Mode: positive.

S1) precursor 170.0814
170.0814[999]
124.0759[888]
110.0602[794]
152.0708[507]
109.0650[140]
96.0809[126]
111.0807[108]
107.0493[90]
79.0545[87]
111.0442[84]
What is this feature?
Composition C8H12NO3+; not identified further. (p = 0.99). Observed at 48 s.
Annotated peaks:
  79.0545: C6H7+
  96.0809: C6H10N+
  107.0493: C7H7O+
  109.0650: C7H9O+
  110.0602: C6H8NO+
  111.0442: C6H7O2+
  111.0807: C7H11O+
  124.0759: C7H10NO+
  152.0708: C8H10NO2+
  170.0814: C8H12NO3+ precursor

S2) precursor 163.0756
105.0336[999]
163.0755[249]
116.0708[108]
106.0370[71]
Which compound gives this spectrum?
Composition C10H11O2+; not identified further. May be an in-source fragment. (p = 1.00). Observed at 53 s.
Annotated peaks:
  105.0336: C7H5O+
  163.0755: C10H11O2+ precursor

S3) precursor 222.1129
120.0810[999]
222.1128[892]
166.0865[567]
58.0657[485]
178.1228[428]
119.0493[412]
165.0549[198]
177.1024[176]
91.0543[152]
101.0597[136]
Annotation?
Composition C12H16NO3+; not identified further. (p = 1.00). Observed at 53 s.
Annotated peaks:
  58.0657: C3H8N+
  91.0543: C7H7+
  101.0597: C5H9O2+
  119.0493: C8H7O+
  120.0810: C8H10N+
  165.0549: C9H9O3+
  166.0865: C9H12NO2+
  178.1228: C11H16NO+
  222.1128: C12H16NO3+ precursor

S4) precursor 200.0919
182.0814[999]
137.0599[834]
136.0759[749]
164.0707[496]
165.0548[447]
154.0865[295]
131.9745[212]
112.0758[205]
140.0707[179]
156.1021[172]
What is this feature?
C9H14NO4+; most likely C9H13NO4 as [M+H]+. No structure assigned. (p = 0.74). Observed at 54 s.
Annotated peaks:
  112.0758: C6H10NO+
  136.0759: C8H10NO+
  137.0599: C8H9O2+
  140.0707: C7H10NO2+
  154.0865: C8H12NO2+
  156.1021: C8H14NO2+
  164.0707: C9H10NO2+
  165.0548: C9H9O3+
  182.0814: C9H12NO3+

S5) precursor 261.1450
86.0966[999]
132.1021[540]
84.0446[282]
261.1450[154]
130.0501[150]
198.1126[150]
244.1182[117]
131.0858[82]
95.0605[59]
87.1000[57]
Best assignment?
Tentative: gamma-Glutamylleucine (C11H20N2O5, [M+H]+), CC(C)CC(NC(=O)CCC(N)C(=O)O)C(=O)O, or a close isomer. Observed at 56 s.
Annotated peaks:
  84.0446: C4H6NO+
  86.0966: C5H12N+
  130.0501: C5H8NO3+
  132.1021: C6H14NO2+
  198.1126: C10H16NO3+
  244.1182: C11H18NO5+
  261.1450: C11H21N2O5+ precursor

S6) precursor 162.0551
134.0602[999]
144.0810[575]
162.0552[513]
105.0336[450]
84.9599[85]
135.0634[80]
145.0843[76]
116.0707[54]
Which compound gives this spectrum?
Composition C9H8NO2+; not identified further. (p = 1.00). Observed at 58 s.
Annotated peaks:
  105.0336: C7H5O+
  134.0602: C8H8NO+
  162.0552: C9H8NO2+ precursor

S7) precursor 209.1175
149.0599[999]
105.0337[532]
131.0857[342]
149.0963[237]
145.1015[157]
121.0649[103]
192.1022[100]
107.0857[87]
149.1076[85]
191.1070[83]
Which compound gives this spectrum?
Composition C12H17O3+; not identified further. (p = 0.99). Observed at 65 s.
Annotated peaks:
  105.0337: C7H5O+
  107.0857: C8H11+
  121.0649: C8H9O+
  131.0857: C10H11+
  145.1015: C11H13+
  149.0599: C9H9O2+
  149.0963: C10H13O+
  191.1070: C12H15O2+

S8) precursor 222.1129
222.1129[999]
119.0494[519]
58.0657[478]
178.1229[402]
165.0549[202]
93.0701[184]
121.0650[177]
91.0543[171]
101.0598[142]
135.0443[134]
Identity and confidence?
Composition C12H16NO3+; not identified further. (p = 1.00). Observed at 65 s.
Annotated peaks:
  58.0657: C3H8N+
  91.0543: C7H7+
  93.0701: C7H9+
  101.0598: C5H9O2+
  119.0494: C8H7O+
  121.0650: C8H9O+
  135.0443: C8H7O2+
  165.0549: C9H9O3+
  178.1229: C11H16NO+
  222.1129: C12H16NO3+ precursor

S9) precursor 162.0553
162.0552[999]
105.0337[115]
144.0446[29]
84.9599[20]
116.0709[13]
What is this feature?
Composition C9H8NO2+; not identified further. (p = 1.00). Observed at 70 s.
Annotated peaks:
  105.0337: C7H5O+
  144.0446: C9H6NO+
  162.0552: C9H8NO2+ precursor
Chance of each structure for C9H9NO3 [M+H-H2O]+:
  Hippuric acid, O=C(O)CNC(=O)c1ccccc1 (0.30)
  other (0.70)

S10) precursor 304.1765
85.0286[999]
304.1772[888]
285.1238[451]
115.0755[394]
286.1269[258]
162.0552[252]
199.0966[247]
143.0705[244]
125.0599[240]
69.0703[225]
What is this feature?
Lipid: CAR 7:1;O2 (C14H25NO6, [M+H]+). Observed at 75 s.
Annotated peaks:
  69.0703: C5H9+
  85.0286: C4H5O2+
  115.0755: C6H11O2+
  125.0599: C7H9O2+
  143.0705: C7H11O3+
  162.0552: C9H8NO2+
  199.0966: C10H15O4+
  304.1772: C14H26NO6+ precursor

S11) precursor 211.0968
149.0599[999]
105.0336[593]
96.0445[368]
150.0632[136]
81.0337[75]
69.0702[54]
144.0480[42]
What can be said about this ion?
C11H15O4+; most likely C11H14O4 as [M+H]+. No structure assigned. Class: Benzene and substituted derivatives. (p = 0.95). Observed at 76 s.
Annotated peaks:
  69.0702: C5H9+
  81.0337: C5H5O+
  105.0336: C7H5O+
  149.0599: C9H9O2+
Chance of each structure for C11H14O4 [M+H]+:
  2-(2-Hydroxyethoxy)ethyl benzoate, O=C(OCCOCCO)c1ccccc1 (0.55)
  other (0.45)

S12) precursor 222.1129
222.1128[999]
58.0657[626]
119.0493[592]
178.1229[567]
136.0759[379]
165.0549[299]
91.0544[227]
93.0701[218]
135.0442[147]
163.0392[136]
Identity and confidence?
Composition C12H16NO3+; not identified further. (p = 1.00). Observed at 78 s.
Annotated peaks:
  58.0657: C3H8N+
  91.0544: C7H7+
  93.0701: C7H9+
  119.0493: C8H7O+
  135.0442: C8H7O2+
  136.0759: C8H10NO+
  163.0392: C9H7O3+
  165.0549: C9H9O3+
  178.1229: C11H16NO+
  222.1128: C12H16NO3+ precursor

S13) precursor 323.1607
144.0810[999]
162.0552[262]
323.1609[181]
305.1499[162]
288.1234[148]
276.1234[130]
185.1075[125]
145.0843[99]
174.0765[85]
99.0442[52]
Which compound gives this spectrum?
C16H23N2O5+; most likely C16H22N2O5 as [M+H]+. No structure assigned. (p = 0.97). Observed at 81 s.
Annotated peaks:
  99.0442: C5H7O2+
  144.0810: C10H10N+
  162.0552: C9H8NO2+
  174.0765: C7H12NO4+
  185.1075: C12H13N2+
  276.1234: C15H18NO4+
  288.1234: C16H18NO4+
  305.1499: C16H21N2O4+
  323.1609: C16H23N2O5+ precursor

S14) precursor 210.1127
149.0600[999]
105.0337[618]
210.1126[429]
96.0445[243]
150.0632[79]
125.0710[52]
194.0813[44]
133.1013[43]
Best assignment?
Composition C11H16NO3+; not identified further. (p = 0.96). Observed at 82 s.
Annotated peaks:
  96.0445: C5H6NO+
  105.0337: C7H5O+
  149.0600: C9H9O2+
  194.0813: C10H12NO3+
  210.1126: C11H16NO3+ precursor
Chance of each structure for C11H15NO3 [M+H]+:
  N,N-bis(2-hydroxyethyl)benzamide, O=C(c1ccccc1)N(CCO)CCO (0.11)
  other (0.89)

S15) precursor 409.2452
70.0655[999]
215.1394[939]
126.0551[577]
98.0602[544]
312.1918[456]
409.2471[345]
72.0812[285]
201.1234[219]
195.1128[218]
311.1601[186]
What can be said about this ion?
C20H33N4O5+; most likely C20H32N4O5 as [M+H]+. No structure assigned. Class: Polypeptides. (p = 0.96). Observed at 86 s.
Annotated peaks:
  70.0655: C4H8N+
  72.0812: C4H10N+
  98.0602: C5H8NO+
  126.0551: C6H8NO2+
  195.1128: C10H15N2O2+
  201.1234: C9H17N2O3+
  215.1394: C10H19N2O3+
  311.1601: C15H23N2O5+
  312.1918: C15H26N3O4+
  409.2471: C20H33N4O5+ precursor
Chance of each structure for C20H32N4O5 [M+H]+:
  CC(C)C(NC(=O)C1CCCN1C(=O)C1CCCN1C(=O)C1CCCN1)C(=O)O (in silico) (0.22)
  other (0.78)

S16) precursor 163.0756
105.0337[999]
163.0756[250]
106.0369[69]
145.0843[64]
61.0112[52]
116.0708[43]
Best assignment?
Composition C10H11O2+; not identified further. May be an in-source fragment. (p = 1.00). Observed at 88 s.
Annotated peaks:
  105.0337: C7H5O+
  163.0756: C10H11O2+ precursor

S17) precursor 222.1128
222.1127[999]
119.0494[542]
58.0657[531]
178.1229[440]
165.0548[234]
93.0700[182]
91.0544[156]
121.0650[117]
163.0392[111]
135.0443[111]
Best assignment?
Composition C12H16NO3+; not identified further. (p = 1.00). Observed at 89 s.
Annotated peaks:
  58.0657: C3H8N+
  91.0544: C7H7+
  93.0700: C7H9+
  119.0494: C8H7O+
  121.0650: C8H9O+
  135.0443: C8H7O2+
  163.0392: C9H7O3+
  165.0548: C9H9O3+
  178.1229: C11H16NO+
  222.1127: C12H16NO3+ precursor

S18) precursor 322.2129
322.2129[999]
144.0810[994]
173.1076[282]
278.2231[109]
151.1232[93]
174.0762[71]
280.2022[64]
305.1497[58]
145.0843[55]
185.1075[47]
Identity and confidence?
Tentative composition C17H28N3O3+. (p = 0.66). Observed at 95 s.
Annotated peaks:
  144.0810: C10H10N+
  151.1232: C9H15N2+
  173.1076: C11H13N2+
  278.2231: C16H28N3O+
  280.2022: C15H26N3O2+
  322.2129: C17H28N3O3+ precursor

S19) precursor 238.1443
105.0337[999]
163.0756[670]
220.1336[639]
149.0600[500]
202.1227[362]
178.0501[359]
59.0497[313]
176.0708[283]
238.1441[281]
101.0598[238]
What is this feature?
C13H20NO3+; most likely C13H19NO3 as [M+H]+. No structure assigned. (p = 0.92). Observed at 97 s.
Annotated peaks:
  59.0497: C3H7O+
  101.0598: C5H9O2+
  105.0337: C7H5O+
  149.0600: C9H9O2+
  163.0756: C10H11O2+
  176.0708: C10H10NO2+
  202.1227: C13H16NO+
  220.1336: C13H18NO2+
  238.1441: C13H20NO3+ precursor
Chance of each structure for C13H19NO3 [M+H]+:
  5-[(2-hydroxy-2-phenylethyl)amino]pentanoic acid, O=C(O)CCCCNCC(O)c1ccccc1 (0.28)
  other (0.72)

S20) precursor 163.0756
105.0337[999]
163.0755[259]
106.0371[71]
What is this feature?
Composition C10H11O2+; not identified further. (p = 1.00). Observed at 99 s.
Annotated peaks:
  105.0337: C7H5O+
  163.0755: C10H11O2+ precursor
Chance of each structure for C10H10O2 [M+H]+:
  Benzoylacetone, CC(=O)CC(=O)c1ccccc1 (0.29)
  Allyl benzoate, C=CCOC(=O)c1ccccc1 (0.10)
  other (0.61)

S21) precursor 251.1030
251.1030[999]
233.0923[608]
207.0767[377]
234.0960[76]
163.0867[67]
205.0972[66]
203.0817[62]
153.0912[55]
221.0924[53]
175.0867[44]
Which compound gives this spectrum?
Composition C12H15N2O4+; not identified further. (p = 0.96). Observed at 103 s.
Annotated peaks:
  153.0912: C9H13O2+
  163.0867: C9H11N2O+
  175.0867: C10H11N2O+
  203.0817: C11H11N2O2+
  205.0972: C11H13N2O2+
  207.0767: C10H11N2O3+
  221.0924: C11H13N2O3+
  233.0923: C12H13N2O3+
  251.1030: C12H15N2O4+ precursor

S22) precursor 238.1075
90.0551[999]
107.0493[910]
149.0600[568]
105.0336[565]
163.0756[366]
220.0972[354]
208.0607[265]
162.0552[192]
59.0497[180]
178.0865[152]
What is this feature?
Composition C12H16NO4+; not identified further. (p = 1.00). Observed at 106 s.
Annotated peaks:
  59.0497: C3H7O+
  90.0551: C3H8NO2+
  105.0336: C7H5O+
  107.0493: C7H7O+
  149.0600: C9H9O2+
  162.0552: C9H8NO2+
  163.0756: C10H11O2+
  178.0865: C10H12NO2+
  208.0607: C10H10NO4+
  220.0972: C12H14NO3+

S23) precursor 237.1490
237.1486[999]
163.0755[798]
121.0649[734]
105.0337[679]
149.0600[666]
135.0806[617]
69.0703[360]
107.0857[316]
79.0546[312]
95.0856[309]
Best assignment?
Precursor ion composition C14H21O3+; no structure assigned. Observed at 117 s.
Annotated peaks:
  69.0703: C5H9+
  79.0546: C6H7+
  95.0856: C7H11+
  105.0337: C7H5O+
  107.0857: C8H11+
  121.0649: C8H9O+
  135.0806: C9H11O+
  149.0600: C9H9O2+
  163.0755: C10H11O2+
  237.1486: C14H21O3+ precursor

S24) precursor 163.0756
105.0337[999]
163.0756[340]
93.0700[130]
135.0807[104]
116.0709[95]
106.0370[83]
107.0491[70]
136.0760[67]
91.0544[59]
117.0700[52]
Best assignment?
Composition C10H11O2+; not identified further. (p = 1.00). Observed at 125 s.
Annotated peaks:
  91.0544: C7H7+
  93.0700: C7H9+
  105.0337: C7H5O+
  107.0491: C7H7O+
  117.0700: C9H9+
  135.0807: C9H11O+
  163.0756: C10H11O2+ precursor
Chance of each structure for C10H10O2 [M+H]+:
  Allyl benzoate, C=CCOC(=O)c1ccccc1 (0.15)
  other (0.85)

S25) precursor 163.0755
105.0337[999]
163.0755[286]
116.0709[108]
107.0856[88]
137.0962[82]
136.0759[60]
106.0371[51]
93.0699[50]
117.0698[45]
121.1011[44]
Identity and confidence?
Composition C10H11O2+; not identified further. (p = 1.00). Observed at 142 s.
Annotated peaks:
  93.0699: C7H9+
  105.0337: C7H5O+
  107.0856: C8H11+
  117.0698: C9H9+
  163.0755: C10H11O2+ precursor
Chance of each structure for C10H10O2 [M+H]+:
  Allyl benzoate, C=CCOC(=O)c1ccccc1 (0.38)
  Benzoylacetone, CC(=O)CC(=O)c1ccccc1 (0.10)
  cyclopropyl benzoate, O=C(OC1CC1)c1ccccc1 (0.06)
  other (0.46)

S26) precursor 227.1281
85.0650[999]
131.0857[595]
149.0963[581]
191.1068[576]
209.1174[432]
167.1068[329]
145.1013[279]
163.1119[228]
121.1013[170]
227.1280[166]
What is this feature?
Formula C12H18O4, ion [M+H]+. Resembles 12-hydroxyjasmonic acid (C(=CCCO)CC1C(=O)CCC1CC(=O)O) but not peak for peak; possibly an isomer. Belongs to Fatty Acyls. Observed at 144 s.
Annotated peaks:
  85.0650: C5H9O+
  131.0857: C10H11+
  145.1013: C11H13+
  149.0963: C10H13O+
  163.1119: C11H15O+
  167.1068: C10H15O2+
  191.1068: C12H15O2+
  209.1174: C12H17O3+
  227.1280: C12H19O4+ precursor

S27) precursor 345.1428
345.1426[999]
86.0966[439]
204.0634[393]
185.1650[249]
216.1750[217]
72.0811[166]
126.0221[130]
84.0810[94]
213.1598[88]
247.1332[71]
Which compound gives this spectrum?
Composition C16H22N2NaO5+; not identified further. Another ion of the same compound would help confirm this. (p = 0.95). Observed at 154 s.
Annotated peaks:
  72.0811: C4H10N+
  84.0810: C5H10N+
  86.0966: C5H12N+
  204.0634: C9H11NNaO3+
  247.1332: C15H19O3+
  345.1426: C16H22N2NaO5+ precursor

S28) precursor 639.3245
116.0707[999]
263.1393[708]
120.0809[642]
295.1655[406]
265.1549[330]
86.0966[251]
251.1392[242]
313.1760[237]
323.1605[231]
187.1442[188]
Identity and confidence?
C30H47N4O11+; most likely C30H46N4O11 as [M+H]+. No structure assigned. (p = 0.96). Observed at 156 s.
Annotated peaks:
  86.0966: C5H12N+
  116.0707: C5H10NO2+
  120.0809: C8H10N+
  187.1442: C9H19N2O2+
  251.1392: C13H19N2O3+
  263.1393: C14H19N2O3+
  265.1549: C14H21N2O3+
  295.1655: C15H23N2O4+
  313.1760: C15H25N2O5+
  323.1605: C16H23N2O5+
Chance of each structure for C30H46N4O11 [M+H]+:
  CC(C)CC(NC(=O)C(NCC(=O)C(O)C(O)C(O)CO)C(C)O)C(=O)NC(Cc1ccccc1)C(=O)N1CCCC1C(=O)O (in silico) (0.18)
  other (0.82)

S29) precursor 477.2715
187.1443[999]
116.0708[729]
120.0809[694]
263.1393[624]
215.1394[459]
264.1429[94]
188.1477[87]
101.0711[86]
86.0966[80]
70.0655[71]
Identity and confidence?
C24H37N4O6+; most likely C24H36N4O6 as [M+H]+. No structure assigned. Class: Polypeptides. (p = 0.99). Observed at 164 s.
Annotated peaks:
  70.0655: C4H8N+
  86.0966: C5H12N+
  101.0711: C4H9N2O+
  116.0708: C5H10NO2+
  120.0809: C8H10N+
  187.1443: C9H19N2O2+
  215.1394: C10H19N2O3+
  263.1393: C14H19N2O3+
Chance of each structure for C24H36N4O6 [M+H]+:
  CCC(C)C(NC(=O)C(N)C(C)O)C(=O)NC(Cc1ccccc1)C(=O)N1CCCC1C(=O)O (in silico) (0.19)
  CC(C)CC(NC(=O)C(N)C(C)O)C(=O)NC(Cc1ccccc1)C(=O)N1CCCC1C(=O)O (in silico) (0.03)
  other (0.78)

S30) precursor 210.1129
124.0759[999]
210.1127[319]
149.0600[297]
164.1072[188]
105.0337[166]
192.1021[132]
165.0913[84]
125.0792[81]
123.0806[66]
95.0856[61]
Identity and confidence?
C11H16NO3+; most likely C11H15NO3 as [M+H]+. No structure assigned. (p = 0.81). Observed at 167 s.
Annotated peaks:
  95.0856: C7H11+
  105.0337: C7H5O+
  123.0806: C8H11O+
  124.0759: C7H10NO+
  149.0600: C9H9O2+
  164.1072: C10H14NO+
  165.0913: C10H13O2+
  192.1021: C11H14NO2+
  210.1127: C11H16NO3+ precursor

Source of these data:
Organism: Mus musculus
Acquired on: Q Exactive
Method: C18 positive mode DDA Q Exactive
Material: feces
Study: Maternal Infant Mouse Antibiotics
